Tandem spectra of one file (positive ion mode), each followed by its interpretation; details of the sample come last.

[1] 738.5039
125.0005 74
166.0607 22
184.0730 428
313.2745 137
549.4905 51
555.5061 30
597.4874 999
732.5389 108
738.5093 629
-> Composition C41H73NO8P+; not identified further. Likely class: Glycerophospholipids. Confidence 0.99. Retention time: 360 s.
Assigned peaks: 738.5093: C41H73NO8P+ (precursor) | 597.4874: C39H65O4+ loss of C2H8NO4P | 313.2745: C19H37O3+ | 184.0730: C5H15NO4P+ | 125.0005: C2H6O4P+

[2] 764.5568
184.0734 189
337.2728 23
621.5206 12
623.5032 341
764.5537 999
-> Lipid: PC O-36:6 (C44H78NO7P, [M+H]+). Retention time: 361 s.
Assigned peaks: 764.5537: C44H79NO7P+ (precursor) | 337.2728: C21H37O3+ | 184.0734: C5H15NO4P+

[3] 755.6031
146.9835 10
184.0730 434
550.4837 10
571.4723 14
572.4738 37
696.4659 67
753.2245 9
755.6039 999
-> Likely formula C43H83N2O6P ([M+H]+, ion C43H84N2O6P+). Likely class: Sphingolipids. Confidence 0.98. Retention time: 363 s.
Assigned peaks: 755.6039: C43H84N2O6P+ (precursor) | 184.0730: C5H15NO4P+

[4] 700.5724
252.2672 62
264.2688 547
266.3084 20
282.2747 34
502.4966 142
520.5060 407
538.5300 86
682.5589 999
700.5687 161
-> Head-group and chain ions give hexosylceramide: HexCer 18:1;O2/16:0, C40H77NO8, [M+H]+. Retention time: 370 s.
Assigned peaks: 700.5687: C40H78NO8+ (precursor) | 682.5589: C40H76NO7+ loss of H2O | 520.5060: C34H66NO2+ loss of C6H12O6 | 502.4966: C34H64NO+ loss of C6H14O7 | 264.2688: C18H34N+ | 252.2672: C17H34N+

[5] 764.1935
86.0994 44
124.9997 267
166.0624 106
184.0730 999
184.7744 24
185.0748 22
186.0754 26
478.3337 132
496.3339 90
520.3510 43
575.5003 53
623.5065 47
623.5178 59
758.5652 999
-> No annotation. Retention time: 371 s.

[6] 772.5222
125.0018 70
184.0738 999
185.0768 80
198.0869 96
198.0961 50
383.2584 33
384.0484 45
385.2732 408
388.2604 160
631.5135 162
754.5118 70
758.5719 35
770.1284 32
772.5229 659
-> Composition C45H75NO7P+; not identified further. Confidence 0.99. Retention time: 376 s.
Assigned peaks: 772.5229: C45H75NO7P+ (precursor) | 388.2604: C20H39NO4P+ | 184.0738: C5H15NO4P+

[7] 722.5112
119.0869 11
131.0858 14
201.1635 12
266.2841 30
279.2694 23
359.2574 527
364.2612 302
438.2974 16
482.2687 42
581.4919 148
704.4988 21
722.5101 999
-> Likely formula C41H72NO7P ([M+H]+, ion C41H73NO7P+). Confidence 0.98. Retention time: 377 s.
Assigned peaks: 722.5101: C41H73NO7P+ (precursor) | 704.4988: C41H71NO6P+ loss of H2O | 581.4919: C39H65O3+ loss of C2H8NO4P | 482.2687: C25H41NO6P+ | 364.2612: C18H39NO4P+ | 359.2574: C23H35O3+ | 279.2694: C19H35O+ | 266.2841: C18H36N+

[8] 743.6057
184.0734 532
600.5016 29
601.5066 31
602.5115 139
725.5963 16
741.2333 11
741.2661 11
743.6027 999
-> sphingomyelin; SM 37:2;O2; C42H83N2O6P; [M+H]+. Retention time: 380 s.
Assigned peaks: 743.6027: C42H84N2O6P+ (precursor) | 601.5066: C34H70N2O4P+ loss of C8H14O2 | 184.0734: C5H15NO4P+

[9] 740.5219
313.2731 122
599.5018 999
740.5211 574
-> Composition C41H75NO8P+; not identified further. Likely class: Glycerophospholipids. Confidence 0.97. Retention time: 382 s.
Assigned peaks: 740.5211: C41H75NO8P+ (precursor) | 599.5018: C39H67O4+ loss of C2H8NO4P | 313.2731: C19H37O3+

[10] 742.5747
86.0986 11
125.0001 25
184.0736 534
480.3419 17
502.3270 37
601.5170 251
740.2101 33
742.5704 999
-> ether phosphatidylcholine; PC O-34:3; C42H80NO7P; [M+H]+. Retention time: 390 s.
Assigned peaks: 742.5704: C42H81NO7P+ (precursor) | 601.5170: C39H69O4+ loss of C3H12NO3P | 502.3270: C26H49NO6P+ | 184.0736: C5H15NO4P+ | 125.0001: C2H6O4P+

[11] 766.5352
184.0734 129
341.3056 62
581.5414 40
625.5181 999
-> Composition C43H77NO8P+; not identified further. Likely class: Glycerophospholipids. Confidence 1.00. Retention time: 398 s.
Assigned peaks: 625.5181: C41H69O4+ loss of C2H8NO4P | 341.3056: C21H41O3+ | 184.0734: C5H15NO4P+

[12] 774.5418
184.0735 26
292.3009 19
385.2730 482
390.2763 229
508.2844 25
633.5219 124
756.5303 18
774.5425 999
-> Composition C45H77NO7P+; not identified further. Likely class: Glycerophospholipids. Confidence 1.00. Retention time: 401 s.
Assigned peaks: 774.5425: C45H77NO7P+ (precursor) | 508.2844: C27H43NO6P+ | 390.2763: C20H41NO4P+ | 292.3009: C20H38N+ | 184.0735: C5H15NO4P+

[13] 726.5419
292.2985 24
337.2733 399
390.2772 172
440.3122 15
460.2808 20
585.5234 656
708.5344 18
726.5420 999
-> [M+H]+ of PE O-36:4, C41H76NO7P. Confidence 0.99. Retention time: 407 s.
Assigned peaks: 726.5420: C41H77NO7P+ (precursor) | 585.5234: C39H69O3+ loss of C2H8NO4P | 337.2733: C21H37O3+

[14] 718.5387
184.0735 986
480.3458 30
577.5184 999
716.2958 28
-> Composition C39H77NO8P+; not identified further. Likely class: Glycerophospholipids. Confidence 0.99. Retention time: 410 s.
Assigned peaks: 577.5184: C37H69O4+ loss of C2H8NO4P | 184.0735: C5H15NO4P+

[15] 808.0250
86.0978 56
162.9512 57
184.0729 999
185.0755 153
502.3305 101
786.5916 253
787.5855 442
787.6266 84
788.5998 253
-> No confident match or formula. Retention time: 411 s.

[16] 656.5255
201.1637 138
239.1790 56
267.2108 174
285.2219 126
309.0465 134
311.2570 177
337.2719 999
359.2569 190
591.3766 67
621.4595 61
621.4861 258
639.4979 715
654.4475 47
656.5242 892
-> diacylglycerol; DG 18:2_20:5; C41H66O5; [M+NH4]+. Chain lengths come from the fragments; sn-positions and double-bond positions are open. Retention time: 413 s.
Assigned peaks: 656.5242: C41H70NO5+ (precursor) | 639.4979: C41H67O5+ loss of NH3 | 621.4861: C41H65O4+ loss of H2O + NH3 | 359.2569: C23H35O3+ | 311.2570: C19H35O3+ | 285.2219: C20H29O+ | 267.2108: C20H27+ | 239.1790: C18H23+ | 201.1637: C15H21+

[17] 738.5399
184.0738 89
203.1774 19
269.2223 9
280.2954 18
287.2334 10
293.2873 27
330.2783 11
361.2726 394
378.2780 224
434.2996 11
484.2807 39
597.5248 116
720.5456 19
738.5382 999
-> Precursor ion composition C42H77NO7P+; no structure assigned. Retention time: 415 s.
Assigned peaks: 738.5382: C42H77NO7P+ (precursor) | 597.5248: C40H69O3+ loss of C2H8NO4P | 484.2807: C25H43NO6P+ | 361.2726: C23H37O3+ | 184.0738: C5H15NO4P+

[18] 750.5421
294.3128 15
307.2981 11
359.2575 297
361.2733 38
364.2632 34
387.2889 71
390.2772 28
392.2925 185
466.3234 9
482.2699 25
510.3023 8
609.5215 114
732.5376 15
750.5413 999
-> [M+H]+ of PE O-38:6, C43H76NO7P. Confidence 0.98. Retention time: 418 s.
Assigned peaks: 750.5413: C43H77NO7P+ (precursor) | 392.2925: C20H43NO4P+ | 387.2889: C25H39O3+ | 364.2632: C25H34NO+ | 361.2733: C23H37O3+ | 359.2575: C23H35O3+

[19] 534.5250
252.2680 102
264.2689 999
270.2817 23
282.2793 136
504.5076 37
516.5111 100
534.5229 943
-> Composition C35H68NO2+; not identified further. Likely class: Sphingolipids. Confidence 1.00. Retention time: 425 s.
Assigned peaks: 534.5229: C35H68NO2+ (precursor) | 282.2793: C18H36NO+ | 264.2689: C18H34N+ | 252.2680: C17H34N+

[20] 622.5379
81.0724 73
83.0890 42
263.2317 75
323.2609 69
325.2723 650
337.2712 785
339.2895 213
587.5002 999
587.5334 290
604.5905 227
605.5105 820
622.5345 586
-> Head-group and chain ions give diacylglycerol: DG 17:1_18:2, C38H68O5, [M+NH4]+. Retention time: 445 s.
Assigned peaks: 622.5345: C38H72NO5+ (precursor) | 339.2895: C21H39O3+ | 325.2723: C20H37O3+

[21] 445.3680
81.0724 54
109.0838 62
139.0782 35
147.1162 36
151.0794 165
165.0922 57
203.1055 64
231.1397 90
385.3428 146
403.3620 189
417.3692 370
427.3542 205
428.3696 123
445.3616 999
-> No annotation. Retention time: 447 s.

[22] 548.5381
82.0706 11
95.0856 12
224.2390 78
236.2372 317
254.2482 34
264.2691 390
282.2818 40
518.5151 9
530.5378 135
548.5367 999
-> Composition C36H70NO2+; not identified further. Likely class: Sphingolipids. Confidence 1.00. Retention time: 448 s.
Assigned peaks: 548.5367: C36H70NO2+ (precursor) | 264.2691: C18H34N+ | 254.2482: C16H32NO+ | 236.2372: C16H30N+

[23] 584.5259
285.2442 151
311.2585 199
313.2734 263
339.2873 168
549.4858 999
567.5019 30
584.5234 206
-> Fragments are those of a diacylglycerol. Mass fits DG 32:1, C35H66O5, as [M+NH4]+. Retention time: 448 s.
Assigned peaks: 584.5234: C35H70NO5+ (precursor) | 549.4858: C35H65O4+ loss of H2O + NH3 | 313.2734: C19H37O3+ | 311.2585: C19H35O3+ | 285.2442: C20H31N+•

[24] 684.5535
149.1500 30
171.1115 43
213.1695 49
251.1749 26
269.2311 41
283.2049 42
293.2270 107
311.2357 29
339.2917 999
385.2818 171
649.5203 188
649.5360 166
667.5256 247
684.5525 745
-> Composition C43H74NO5+; not identified further. Likely class: Glycerolipids. Confidence 1.00. Retention time: 453 s.
Assigned peaks: 684.5525: C43H74NO5+ (precursor) | 649.5203: C43H69O4+ loss of H2O + NH3 | 339.2917: C24H37N+• | 293.2270: C22H29+ | 283.2049: C20H27O+

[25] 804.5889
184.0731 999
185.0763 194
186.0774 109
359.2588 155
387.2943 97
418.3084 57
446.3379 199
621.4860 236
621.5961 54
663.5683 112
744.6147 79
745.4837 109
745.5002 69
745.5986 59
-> Ion formula probably C47H83NO7P+. Confidence 0.76. Retention time: 454 s.
Assigned peaks: 621.5961: C44H77O+ loss of C3H6NO6P | 446.3379: C24H49NO4P+ | 359.2588: C23H35O3+ | 184.0731: C5H15NO4P+

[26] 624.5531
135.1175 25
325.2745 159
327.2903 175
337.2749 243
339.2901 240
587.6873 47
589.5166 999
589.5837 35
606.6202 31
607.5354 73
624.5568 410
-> Lipid: DG 35:2 (C38H70O5, [M+NH4]+). Retention time: 470 s.
Assigned peaks: 624.5568: C38H74NO5+ (precursor) | 589.5166: C38H69O4+ loss of H2O + NH3 | 339.2901: C21H39O3+ | 337.2749: C21H37O3+ | 327.2903: C20H39O3+ | 325.2745: C20H37O3+

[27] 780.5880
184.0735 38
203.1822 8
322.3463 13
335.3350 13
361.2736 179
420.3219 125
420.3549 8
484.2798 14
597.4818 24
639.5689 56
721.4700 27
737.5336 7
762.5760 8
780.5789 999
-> Formula only (level 4): ion C45H83NO7P+; adduct uncertain. Retention time: 471 s.
Assigned peaks: 762.5760: C45H81NO6P+ loss of H2O | 639.5689: C43H75O3+ loss of C2H8NO4P | 484.2798: C25H43NO6P+ | 420.3219: C22H47NO4P+ | 361.2736: C23H37O3+ | 322.3463: C22H44N+ | 184.0735: C5H15NO4P+

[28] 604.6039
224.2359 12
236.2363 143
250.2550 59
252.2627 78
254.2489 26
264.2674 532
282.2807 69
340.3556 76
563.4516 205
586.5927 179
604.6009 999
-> Composition C40H78NO2+; not identified further. Likely class: Sphingolipids. Confidence 1.00. Retention time: 475 s.
Assigned peaks: 604.6009: C40H78NO2+ (precursor) | 586.5927: C40H76NO+ loss of H2O | 340.3556: C22H46NO+ | 282.2807: C18H36NO+ | 264.2674: C18H34N+ | 254.2489: C16H32NO+ | 236.2363: C16H30N+

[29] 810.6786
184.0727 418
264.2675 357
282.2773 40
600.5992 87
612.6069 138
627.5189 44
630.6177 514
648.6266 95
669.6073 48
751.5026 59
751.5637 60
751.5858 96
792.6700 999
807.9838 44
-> Level 3: HexCer 18:1;O2/24:1 | C48H91NO8 | [M+H]+. Retention time: 476 s.
Assigned peaks: 792.6700: C48H90NO7+ loss of H2O | 648.6266: C42H82NO3+ loss of C6H10O5 | 630.6177: C42H80NO2+ loss of C6H12O6 | 627.5189: C37H71O7+ loss of C11H21NO | 612.6069: C42H78NO+ loss of C6H14O7 | 264.2675: C18H34N+

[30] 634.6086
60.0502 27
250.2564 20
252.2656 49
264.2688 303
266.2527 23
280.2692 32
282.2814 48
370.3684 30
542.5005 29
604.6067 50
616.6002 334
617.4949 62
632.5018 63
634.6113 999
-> Level 3: Cer 18:1;O2/23:1 | C41H79NO3 | [M+H]+. Retention time: 478 s.
Assigned peaks: 634.6113: C41H80NO3+ (precursor) | 616.6002: C41H78NO2+ loss of H2O | 370.3684: C23H48NO2+ | 264.2688: C18H34N+

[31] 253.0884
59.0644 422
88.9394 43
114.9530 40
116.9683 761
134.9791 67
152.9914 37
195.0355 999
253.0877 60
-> No confident match or formula. Retention time: 482 s.

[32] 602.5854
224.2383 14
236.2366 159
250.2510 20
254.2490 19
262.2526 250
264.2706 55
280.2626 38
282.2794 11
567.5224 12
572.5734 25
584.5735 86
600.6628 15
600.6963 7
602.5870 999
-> Composition C40H76NO2+; not identified further. Confidence 1.00. Retention time: 483 s.
Assigned peaks: 602.5870: C40H76NO2+ (precursor) | 584.5735: C40H74NO+ loss of H2O | 572.5734: C39H74NO+ loss of CH2O | 282.2794: C18H36NO+ | 280.2626: C18H34NO+ | 262.2526: C18H32N+ | 254.2490: C16H32NO+ | 236.2366: C16H30N+ | 224.2383: C15H30N+

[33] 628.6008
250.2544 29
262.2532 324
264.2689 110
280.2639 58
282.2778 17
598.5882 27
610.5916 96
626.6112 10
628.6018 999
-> Composition C42H78NO2+; not identified further. Confidence 1.00. Retention time: 486 s.
Assigned peaks: 628.6018: C42H78NO2+ (precursor) | 610.5916: C42H76NO+ loss of H2O | 282.2778: C18H36NO+ | 280.2639: C18H34NO+ | 264.2689: C18H34N+ | 262.2532: C18H32N+

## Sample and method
Sample origin: Homo sapiens
Material: plasma
Method: QTOF positive mode
Study: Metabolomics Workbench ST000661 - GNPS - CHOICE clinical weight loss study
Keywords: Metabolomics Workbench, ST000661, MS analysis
